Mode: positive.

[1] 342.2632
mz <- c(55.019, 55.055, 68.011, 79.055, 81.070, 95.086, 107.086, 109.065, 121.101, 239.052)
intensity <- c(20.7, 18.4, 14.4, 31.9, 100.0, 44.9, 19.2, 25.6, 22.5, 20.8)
assignment <- c("C3H3O+", "C4H7+", NA, "C6H7+", "C6H9+", "C7H11+", "C8H11+", "C7H9O+", "C9H13+", NA)
Best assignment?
Composition C19H36NO4+; not identified further. Confidence 0.96. CE 27.5.

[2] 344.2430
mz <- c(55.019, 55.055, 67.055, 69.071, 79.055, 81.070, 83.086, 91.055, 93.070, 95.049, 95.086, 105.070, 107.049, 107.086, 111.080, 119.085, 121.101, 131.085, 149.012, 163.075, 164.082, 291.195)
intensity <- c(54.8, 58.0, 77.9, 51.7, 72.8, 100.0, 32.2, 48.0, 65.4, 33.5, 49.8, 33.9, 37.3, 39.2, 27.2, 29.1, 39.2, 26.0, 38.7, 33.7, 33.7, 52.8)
assignment <- c("C3H3O+", "C4H7+", "C5H7+", "C5H9+", "C6H7+", "C6H9+", "C6H11+", "C7H7+", "C7H9+", "C6H7O+", "C7H11+", "C8H9+", "C7H7O+", "C8H11+", "C7H11O+", "C9H11+", "C9H13+", "C10H11+", NA, "C10H11O2+", "C10H12O2+•", "C18H27O3+ (2 H2O + NH3 lost)")
Which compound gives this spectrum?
C18H34NO5+; most likely C18H30O5 as [M+NH4]+. No structure assigned. Confidence 0.91. CE 27.5.

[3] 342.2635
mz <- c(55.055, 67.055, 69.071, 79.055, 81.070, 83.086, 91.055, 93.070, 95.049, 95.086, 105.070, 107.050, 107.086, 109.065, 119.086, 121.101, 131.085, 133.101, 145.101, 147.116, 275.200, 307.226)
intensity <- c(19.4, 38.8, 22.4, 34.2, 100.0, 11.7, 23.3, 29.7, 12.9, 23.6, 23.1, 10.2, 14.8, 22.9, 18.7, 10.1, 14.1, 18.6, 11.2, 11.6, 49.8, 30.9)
assignment <- c("C4H7+", "C5H7+", "C5H9+", "C6H7+", "C6H9+", "C6H11+", "C7H7+", "C7H9+", "C6H7O+", "C7H11+", "C8H9+", "C7H7O+", "C8H11+", "C7H9O+", "C9H11+", "C9H13+", "C10H11+", "C10H13+", "C11H13+", "C11H15+", "C18H27O2+ (CH9NO2 lost)", "C19H31O3+ (H2O + NH3 lost)")
Annotation?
Composition C19H36NO4+; not identified further. Confidence 1.00. CE 27.5.

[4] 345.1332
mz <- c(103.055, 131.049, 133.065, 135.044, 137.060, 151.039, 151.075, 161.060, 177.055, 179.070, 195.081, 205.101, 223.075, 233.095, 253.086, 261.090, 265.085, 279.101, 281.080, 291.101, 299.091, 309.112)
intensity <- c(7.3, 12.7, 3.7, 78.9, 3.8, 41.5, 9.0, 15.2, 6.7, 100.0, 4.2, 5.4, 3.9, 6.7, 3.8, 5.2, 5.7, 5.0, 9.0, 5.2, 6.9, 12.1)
assignment <- c("C8H7+", "C9H7O+", NA, "C8H7O2+", NA, "C8H7O3+", "C9H11O2+", "C10H9O2+", "C10H9O3+", "C10H11O3+", "C14H11O+", "C16H13+", NA, "C17H13O+", NA, "C18H13O2+ (CH8O4 lost)", "C17H13O3+ (C2H8O3 lost)", "C18H15O3+ (CH6O3 lost)", "C17H13O4+ (C2H8O2 lost)", "C19H15O3+ (3 H2O lost)", "C17H15O5+ (C2H6O lost)", "C19H17O4+ (2 H2O lost)")
Annotation?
C19H21O6+; most likely C19H20O6 as [M+H]+. No structure assigned. Confidence 0.84. CE 27.5.

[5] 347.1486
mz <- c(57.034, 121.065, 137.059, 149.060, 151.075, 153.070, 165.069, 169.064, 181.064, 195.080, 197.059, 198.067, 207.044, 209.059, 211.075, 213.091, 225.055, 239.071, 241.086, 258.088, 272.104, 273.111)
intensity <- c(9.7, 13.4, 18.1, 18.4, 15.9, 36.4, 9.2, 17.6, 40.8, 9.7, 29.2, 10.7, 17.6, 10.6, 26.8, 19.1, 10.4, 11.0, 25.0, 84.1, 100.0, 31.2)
assignment <- c("C3H5O+", "C8H9O+", "C8H9O2+", "C9H9O2+", "C9H11O2+", "C12H9+", "C13H9+", "C12H9O+", "C13H9O+", "C14H11O+", "C13H9O2+", "C13H10O2+•", NA, NA, "C14H11O2+", "C14H13O2+", NA, NA, "C15H13O3+", "C15H14O4+•", "C16H16O4+•", "C16H17O4+ (C3H6O2 lost)")
What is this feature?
Composition C19H23O6+; not identified further. Confidence 0.97. CE 27.5.

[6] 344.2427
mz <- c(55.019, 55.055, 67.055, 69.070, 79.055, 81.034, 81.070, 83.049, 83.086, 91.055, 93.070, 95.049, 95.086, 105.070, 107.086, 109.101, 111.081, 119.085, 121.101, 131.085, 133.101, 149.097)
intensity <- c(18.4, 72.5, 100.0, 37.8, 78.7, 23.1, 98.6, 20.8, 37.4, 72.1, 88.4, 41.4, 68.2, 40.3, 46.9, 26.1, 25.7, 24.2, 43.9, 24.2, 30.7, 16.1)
assignment <- c("C3H3O+", "C4H7+", "C5H7+", "C5H9+", "C6H7+", "C5H5O+", "C6H9+", "C5H7O+", "C6H11+", "C7H7+", "C7H9+", "C6H7O+", "C7H11+", "C8H9+", "C8H11+", "C8H13+", "C7H11O+", "C9H11+", "C9H13+", "C10H11+", "C10H13+", "C10H13O+")
Identity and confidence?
C18H34NO5+; most likely C18H30O5 as [M+NH4]+. No structure assigned. Confidence 0.96. CE 27.5.

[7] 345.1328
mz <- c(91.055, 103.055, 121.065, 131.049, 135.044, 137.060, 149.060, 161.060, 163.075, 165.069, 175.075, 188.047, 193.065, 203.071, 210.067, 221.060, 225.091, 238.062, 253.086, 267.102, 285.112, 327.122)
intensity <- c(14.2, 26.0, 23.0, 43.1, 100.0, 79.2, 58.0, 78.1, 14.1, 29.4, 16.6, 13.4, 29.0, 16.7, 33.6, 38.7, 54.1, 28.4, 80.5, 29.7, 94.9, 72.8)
assignment <- c("C7H7+", "C8H7+", "C8H9O+", "C9H7O+", "C8H7O2+", "C8H9O2+", "C9H9O2+", "C10H9O2+", "C10H11O2+", "C13H9+", "C11H11O2+", "C11H8O3+•", "C14H9O+", "C12H11O3+", "C14H10O2+•", NA, "C15H13O2+", "C15H10O3+•", "C16H13O3+ (C3H8O3 lost)", "C17H15O3+ (C2H6O3 lost)", "C17H17O4+ (C2H4O2 lost)", "C19H19O5+ (H2O lost)")
Which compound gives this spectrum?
Composition C19H21O6+; not identified further. Confidence 1.00. CE 27.5.

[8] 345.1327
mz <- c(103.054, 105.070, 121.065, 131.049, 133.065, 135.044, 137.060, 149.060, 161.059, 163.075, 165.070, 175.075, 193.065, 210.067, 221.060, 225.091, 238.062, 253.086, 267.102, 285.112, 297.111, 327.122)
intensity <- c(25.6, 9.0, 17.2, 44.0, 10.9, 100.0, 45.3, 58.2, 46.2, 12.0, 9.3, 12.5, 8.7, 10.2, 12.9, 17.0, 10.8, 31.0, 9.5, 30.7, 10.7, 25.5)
assignment <- c("C8H7+", "C8H9+", "C8H9O+", "C9H7O+", "C9H9O+", "C8H7O2+", "C8H9O2+", "C9H9O2+", "C10H9O2+", "C10H11O2+", "C13H9+", "C11H11O2+", "C14H9O+", "C14H10O2+•", NA, "C15H13O2+", "C15H10O3+•", "C16H13O3+ (C3H8O3 lost)", "C17H15O3+ (C2H6O3 lost)", "C17H17O4+ (C2H4O2 lost)", "C18H17O4+ (CH4O2 lost)", "C19H19O5+ (H2O lost)")
Identity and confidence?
Formula C19H20O6 ([M+H]+), rings plus double bonds: 10. No structure assigned. CE 27.5.

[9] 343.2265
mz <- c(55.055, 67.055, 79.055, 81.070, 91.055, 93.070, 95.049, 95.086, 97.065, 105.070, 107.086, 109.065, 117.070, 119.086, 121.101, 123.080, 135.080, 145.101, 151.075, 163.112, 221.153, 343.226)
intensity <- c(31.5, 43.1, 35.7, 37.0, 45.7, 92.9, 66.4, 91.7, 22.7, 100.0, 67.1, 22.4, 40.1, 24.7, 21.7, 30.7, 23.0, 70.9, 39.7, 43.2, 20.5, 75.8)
assignment <- c("C4H7+", "C5H7+", "C6H7+", "C6H9+", "C7H7+", "C7H9+", "C6H7O+", "C7H11+", "C6H9O+", "C8H9+", "C8H11+", "C7H9O+", "C9H9+", "C9H11+", "C9H13+", "C8H11O+", "C9H11O+", "C11H13+", "C9H11O2+", "C11H15O+", "C14H21O2+", "C22H31O3+ precursor")
Annotation?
Composition C22H31O3+; not identified further. Confidence 1.00. CE 27.5.

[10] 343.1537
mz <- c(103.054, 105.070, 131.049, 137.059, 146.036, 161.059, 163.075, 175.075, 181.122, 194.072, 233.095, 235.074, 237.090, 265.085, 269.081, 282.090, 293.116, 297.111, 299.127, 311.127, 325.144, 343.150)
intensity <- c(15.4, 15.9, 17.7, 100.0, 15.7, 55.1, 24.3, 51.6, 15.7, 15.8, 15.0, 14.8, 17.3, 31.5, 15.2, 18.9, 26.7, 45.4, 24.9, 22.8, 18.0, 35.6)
assignment <- c("C8H7+", "C8H9+", "C9H7O+", "C8H9O2+", "C9H6O2+•", "C10H9O2+", "C10H11O2+", "C11H11O2+", "C11H17O2+", "C14H10O+•", "C17H13O+", NA, "C16H13O2+", "C17H13O3+ (C3H10O2 lost)", "C16H13O4+ (C4H10O lost)", "C17H14O4+•", "C19H17O3+ (CH6O2 lost)", "C18H17O4+ (C2H6O lost)", NA, "C19H19O4+ (CH4O lost)", "C20H21O4+ (H2O lost)", NA)
Identity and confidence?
Composition C20H23O5+; not identified further. Confidence 1.00. CE 27.5.

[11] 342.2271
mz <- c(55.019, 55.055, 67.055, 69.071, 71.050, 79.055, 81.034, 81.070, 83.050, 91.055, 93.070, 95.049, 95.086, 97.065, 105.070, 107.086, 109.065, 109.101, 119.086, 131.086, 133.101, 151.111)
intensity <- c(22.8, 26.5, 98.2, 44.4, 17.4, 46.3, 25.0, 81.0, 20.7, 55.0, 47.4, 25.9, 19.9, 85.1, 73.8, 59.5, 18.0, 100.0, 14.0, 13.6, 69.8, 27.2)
assignment <- c("C3H3O+", "C4H7+", "C5H7+", "C5H9+", "C4H7O+", "C6H7+", "C5H5O+", "C6H9+", "C5H7O+", "C7H7+", "C7H9+", "C6H7O+", "C7H11+", "C6H9O+", "C8H9+", "C8H11+", "C7H9O+", "C8H13+", "C9H11+", "C10H11+", "C10H13+", "C10H15O+")
Annotation?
C18H32NO5+; most likely C18H28O5 as [M+NH4]+. No structure assigned. Confidence 0.97. CE 27.5.

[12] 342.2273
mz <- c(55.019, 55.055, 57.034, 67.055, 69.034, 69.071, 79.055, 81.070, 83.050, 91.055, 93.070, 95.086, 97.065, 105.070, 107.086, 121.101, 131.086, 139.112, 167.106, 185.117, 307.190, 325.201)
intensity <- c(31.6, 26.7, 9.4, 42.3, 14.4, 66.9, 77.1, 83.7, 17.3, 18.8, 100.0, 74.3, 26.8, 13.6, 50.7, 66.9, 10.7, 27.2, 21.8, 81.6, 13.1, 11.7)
assignment <- c("C3H3O+", "C4H7+", "C3H5O+", "C5H7+", "C4H5O+", "C5H9+", "C6H7+", "C6H9+", "C5H7O+", "C7H7+", "C7H9+", "C7H11+", "C6H9O+", "C8H9+", "C8H11+", "C9H13+", "C10H11+", "C9H15O+", "C10H15O2+", "C10H17O3+", "C18H27O4+ (H2O + NH3 lost)", "C18H29O5+ (NH3 lost)")
What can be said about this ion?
Composition C18H32NO5+; not identified further. Confidence 0.99. CE 27.5.

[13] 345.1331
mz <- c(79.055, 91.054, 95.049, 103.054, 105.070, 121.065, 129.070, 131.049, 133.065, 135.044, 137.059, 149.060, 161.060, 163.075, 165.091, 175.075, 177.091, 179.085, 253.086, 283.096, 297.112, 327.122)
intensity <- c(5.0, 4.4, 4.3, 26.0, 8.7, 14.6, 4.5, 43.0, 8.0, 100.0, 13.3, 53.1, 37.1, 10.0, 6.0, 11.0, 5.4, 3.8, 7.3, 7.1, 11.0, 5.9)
assignment <- c("C6H7+", "C7H7+", "C6H7O+", "C8H7+", "C8H9+", "C8H9O+", "C10H9+", "C9H7O+", "C9H9O+", "C8H7O2+", "C8H9O2+", "C9H9O2+", "C10H9O2+", "C10H11O2+", "C10H13O2+", "C11H11O2+", "C11H13O2+", NA, "C16H13O3+ (C3H8O3 lost)", "C17H15O4+ (C2H6O2 lost)", "C18H17O4+ (CH4O2 lost)", "C19H19O5+ (H2O lost)")
Annotation?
C19H21O6+; most likely C19H20O6 as [M+H]+. No structure assigned. Confidence 0.84. CE 27.5.

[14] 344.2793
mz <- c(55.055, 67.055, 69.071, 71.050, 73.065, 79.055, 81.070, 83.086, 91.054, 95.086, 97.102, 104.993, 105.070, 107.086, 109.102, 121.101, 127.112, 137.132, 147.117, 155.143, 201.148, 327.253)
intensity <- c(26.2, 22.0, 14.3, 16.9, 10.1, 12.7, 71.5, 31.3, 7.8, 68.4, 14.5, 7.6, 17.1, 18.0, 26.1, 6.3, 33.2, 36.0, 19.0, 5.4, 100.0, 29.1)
assignment <- c("C4H7+", "C5H7+", "C5H9+", "C4H7O+", "C4H9O+", "C6H7+", "C6H9+", "C6H11+", "C7H7+", "C7H11+", "C7H13+", NA, "C8H9+", "C8H11+", "C8H13+", "C9H13+", "C8H15O+", "C10H17+", "C11H15+", "C10H19O+", "C11H21O3+", "C19H35O4+ (NH3 lost)")
What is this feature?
Composition C19H38NO4+; not identified further. Confidence 0.99. CE 27.5.

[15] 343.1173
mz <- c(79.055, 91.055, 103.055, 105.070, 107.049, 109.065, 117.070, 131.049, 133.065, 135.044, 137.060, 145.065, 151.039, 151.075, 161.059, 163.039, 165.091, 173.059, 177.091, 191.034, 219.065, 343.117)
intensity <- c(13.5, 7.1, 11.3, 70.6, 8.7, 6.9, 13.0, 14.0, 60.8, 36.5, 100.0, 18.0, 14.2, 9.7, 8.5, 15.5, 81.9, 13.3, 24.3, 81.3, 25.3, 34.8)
assignment <- c("C6H7+", "C7H7+", "C8H7+", "C8H9+", "C7H7O+", "C7H9O+", "C9H9+", "C9H7O+", "C9H9O+", "C8H7O2+", "C8H9O2+", "C10H9O+", "C8H7O3+", "C9H11O2+", "C10H9O2+", "C9H7O3+", "C10H13O2+", "C11H9O2+", "C11H13O2+", "C10H7O4+", "C12H11O4+", "C19H19O6+ precursor")
Annotation?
Composition C19H19O6+; not identified further. Confidence 0.95. CE 27.5.

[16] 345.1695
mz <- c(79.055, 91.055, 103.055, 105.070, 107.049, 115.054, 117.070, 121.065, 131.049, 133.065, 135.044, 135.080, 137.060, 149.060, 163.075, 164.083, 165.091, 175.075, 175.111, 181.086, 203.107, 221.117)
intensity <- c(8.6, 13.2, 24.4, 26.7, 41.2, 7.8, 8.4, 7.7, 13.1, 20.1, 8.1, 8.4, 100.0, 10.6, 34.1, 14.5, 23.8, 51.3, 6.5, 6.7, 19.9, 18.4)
assignment <- c("C6H7+", "C7H7+", "C8H7+", "C8H9+", "C7H7O+", "C9H7+", "C9H9+", "C8H9O+", "C9H7O+", "C9H9O+", "C8H7O2+", "C9H11O+", "C8H9O2+", "C9H9O2+", "C10H11O2+", "C10H12O2+•", "C10H13O2+", "C11H11O2+", "C12H15O+", "C10H13O3+", "C13H15O2+", "C13H17O3+")
Best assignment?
Composition C20H25O5+; not identified further. Confidence 1.00. CE 27.5.

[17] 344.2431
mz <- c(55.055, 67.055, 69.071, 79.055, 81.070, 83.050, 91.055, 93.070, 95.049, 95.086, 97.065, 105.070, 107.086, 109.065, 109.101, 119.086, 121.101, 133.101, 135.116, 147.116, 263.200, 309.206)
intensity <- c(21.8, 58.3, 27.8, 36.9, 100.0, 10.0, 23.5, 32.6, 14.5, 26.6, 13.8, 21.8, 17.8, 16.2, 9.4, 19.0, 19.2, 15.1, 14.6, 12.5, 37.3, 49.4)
assignment <- c("C4H7+", "C5H7+", "C5H9+", "C6H7+", "C6H9+", "C5H7O+", "C7H7+", "C7H9+", "C6H7O+", "C7H11+", "C6H9O+", "C8H9+", "C8H11+", "C7H9O+", "C8H13+", "C9H11+", "C9H13+", "C10H13+", "C10H15+", "C11H15+", "C17H27O2+ (CH7NO3 lost)", "C18H29O4+ (H2O + NH3 lost)")
What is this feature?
C18H34NO5+; most likely C18H30O5 as [M+NH4]+. No structure assigned. Confidence 0.94. CE 27.5.

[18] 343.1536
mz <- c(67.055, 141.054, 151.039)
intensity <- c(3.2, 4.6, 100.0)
assignment <- c(NA, "C7H9O3+", "C8H7O3+")
Which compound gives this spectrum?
Composition C20H23O5+; not identified further. Confidence 0.99. CE 27.5.

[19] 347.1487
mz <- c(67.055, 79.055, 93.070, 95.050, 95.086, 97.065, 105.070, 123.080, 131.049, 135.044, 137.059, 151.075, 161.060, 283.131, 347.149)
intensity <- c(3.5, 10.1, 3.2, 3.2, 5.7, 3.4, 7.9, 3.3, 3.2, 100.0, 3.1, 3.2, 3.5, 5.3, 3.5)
assignment <- c(NA, "C6H7+", NA, NA, "C7H11+", NA, "C8H9+", NA, NA, "C8H7O2+", NA, NA, NA, NA, "C19H23O6+ precursor")
Which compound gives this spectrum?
C19H23O6+; most likely C19H22O6 as [M+H]+. No structure assigned. Confidence 0.84. CE 27.5.

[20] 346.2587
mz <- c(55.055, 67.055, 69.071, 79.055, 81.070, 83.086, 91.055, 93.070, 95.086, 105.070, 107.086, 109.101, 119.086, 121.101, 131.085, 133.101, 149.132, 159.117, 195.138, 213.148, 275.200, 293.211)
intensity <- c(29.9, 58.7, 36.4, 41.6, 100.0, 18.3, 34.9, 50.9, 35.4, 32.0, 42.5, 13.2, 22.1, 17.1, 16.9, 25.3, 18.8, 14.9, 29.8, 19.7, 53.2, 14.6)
assignment <- c("C4H7+", "C5H7+", "C5H9+", "C6H7+", "C6H9+", "C6H11+", "C7H7+", "C7H9+", "C7H11+", "C8H9+", "C8H11+", "C8H13+", "C9H11+", "C9H13+", "C10H11+", "C10H13+", "C11H17+", "C12H15+", NA, "C12H21O3+", "C18H27O2+ (H9NO3 lost)", "C18H29O3+ (2 H2O + NH3 lost)")
Which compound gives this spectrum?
C18H36NO5+; most likely C18H32O5 as [M+NH4]+. No structure assigned. Confidence 0.95. CE 27.5.

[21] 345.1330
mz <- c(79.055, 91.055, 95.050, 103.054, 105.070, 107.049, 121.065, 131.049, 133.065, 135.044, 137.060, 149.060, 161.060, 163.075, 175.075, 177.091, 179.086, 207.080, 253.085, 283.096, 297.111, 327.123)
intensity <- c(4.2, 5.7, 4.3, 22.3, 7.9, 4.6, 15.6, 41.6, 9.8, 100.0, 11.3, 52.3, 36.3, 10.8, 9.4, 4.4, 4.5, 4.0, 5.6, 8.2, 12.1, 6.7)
assignment <- c("C6H7+", "C7H7+", "C6H7O+", "C8H7+", "C8H9+", "C7H7O+", "C8H9O+", "C9H7O+", "C9H9O+", "C8H7O2+", "C8H9O2+", "C9H9O2+", "C10H9O2+", "C10H11O2+", "C11H11O2+", "C11H13O2+", "C14H11+", "C15H11O+", "C16H13O3+ (C3H8O3 lost)", "C17H15O4+ (C2H6O2 lost)", "C18H17O4+ (CH4O2 lost)", "C19H19O5+ (H2O lost)")
Annotation?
C19H21O6+; most likely C19H20O6 as [M+H]+. No structure assigned. Confidence 0.84. CE 27.5.

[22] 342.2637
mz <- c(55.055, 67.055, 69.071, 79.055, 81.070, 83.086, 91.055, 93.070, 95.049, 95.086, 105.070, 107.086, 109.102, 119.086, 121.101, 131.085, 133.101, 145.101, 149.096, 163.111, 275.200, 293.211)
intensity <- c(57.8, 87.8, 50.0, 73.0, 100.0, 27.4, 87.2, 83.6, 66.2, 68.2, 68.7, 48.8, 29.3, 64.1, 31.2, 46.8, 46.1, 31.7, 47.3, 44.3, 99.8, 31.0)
assignment <- c("C4H7+", "C5H7+", "C5H9+", "C6H7+", "C6H9+", "C6H11+", "C7H7+", "C7H9+", "C6H7O+", "C7H11+", "C8H9+", "C8H11+", "C8H13+", "C9H11+", "C9H13+", "C10H11+", "C10H13+", "C11H13+", "C10H13O+", "C11H15O+", "C18H27O2+ (CH9NO2 lost)", "C18H29O3+ (CH7NO lost)")
Annotation?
Composition C19H36NO4+; not identified further. Confidence 1.00. CE 27.5.

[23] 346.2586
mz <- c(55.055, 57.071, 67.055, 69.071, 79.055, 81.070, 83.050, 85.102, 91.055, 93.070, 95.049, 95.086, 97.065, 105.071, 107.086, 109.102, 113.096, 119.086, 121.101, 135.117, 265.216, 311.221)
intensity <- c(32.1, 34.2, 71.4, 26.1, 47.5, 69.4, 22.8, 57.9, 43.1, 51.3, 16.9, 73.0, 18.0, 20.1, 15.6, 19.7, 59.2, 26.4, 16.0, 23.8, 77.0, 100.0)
assignment <- c("C4H7+", "C4H9+", "C5H7+", "C5H9+", "C6H7+", "C6H9+", "C5H7O+", "C6H13+", "C7H7+", "C7H9+", "C6H7O+", "C7H11+", "C6H9O+", "C8H9+", "C8H11+", "C8H13+", "C7H13O+", "C9H11+", "C9H13+", "C10H15+", "C17H29O2+ (CH7NO3 lost)", "C18H31O4+ (H2O + NH3 lost)")
Which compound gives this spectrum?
C18H36NO5+; most likely C18H32O5 as [M+NH4]+. No structure assigned. Confidence 0.98. CE 27.5.

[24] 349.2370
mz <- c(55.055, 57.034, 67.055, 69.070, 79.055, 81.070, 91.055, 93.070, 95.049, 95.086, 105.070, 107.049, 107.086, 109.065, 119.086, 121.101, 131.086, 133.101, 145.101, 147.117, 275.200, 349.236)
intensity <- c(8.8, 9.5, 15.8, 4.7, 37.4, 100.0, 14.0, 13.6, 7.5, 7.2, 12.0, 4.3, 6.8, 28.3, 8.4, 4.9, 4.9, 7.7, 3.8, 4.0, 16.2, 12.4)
assignment <- c("C4H7+", "C3H5O+", "C5H7+", "C5H9+", "C6H7+", "C6H9+", "C7H7+", "C7H9+", "C6H7O+", "C7H11+", "C8H9+", "C7H7O+", "C8H11+", "C7H9O+", "C9H11+", "C9H13+", "C10H11+", "C10H13+", NA, "C11H15+", "C18H27O2+ (C3H6O2 lost)", "C21H33O4+ precursor")
Best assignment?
Composition C21H33O4+; not identified further. Confidence 1.00. CE 27.5.
Structure candidates for C21H34O5 [M+H-H2O]+, most likely first: CCC=CCC1C(=O)C=CC1CCCCCCCC(=O)OCC(O)CO (38%) | none of these (62%)

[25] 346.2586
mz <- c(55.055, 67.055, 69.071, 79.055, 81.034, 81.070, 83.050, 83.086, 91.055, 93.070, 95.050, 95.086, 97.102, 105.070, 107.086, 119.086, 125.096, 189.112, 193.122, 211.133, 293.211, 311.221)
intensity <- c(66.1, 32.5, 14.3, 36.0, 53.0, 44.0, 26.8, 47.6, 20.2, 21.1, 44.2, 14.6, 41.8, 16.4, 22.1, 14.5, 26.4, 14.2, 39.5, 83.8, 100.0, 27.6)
assignment <- c("C4H7+", "C5H7+", "C5H9+", "C6H7+", "C5H5O+", "C6H9+", "C5H7O+", "C6H11+", "C7H7+", "C7H9+", "C6H7O+", "C7H11+", "C7H13+", "C8H9+", "C8H11+", "C9H11+", "C8H13O+", "C9H17O4+", NA, NA, "C18H29O3+ (2 H2O + NH3 lost)", NA)
Which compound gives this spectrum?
C18H36NO5+; most likely C18H32O5 as [M+NH4]+. No structure assigned. Confidence 0.95. CE 27.5.

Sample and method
Source given for the study: Cycas revoluta
Acquired on: Q Exactive
Title: Reference metabolome of Cycas revoluta, several tissues, redundant spectra removed
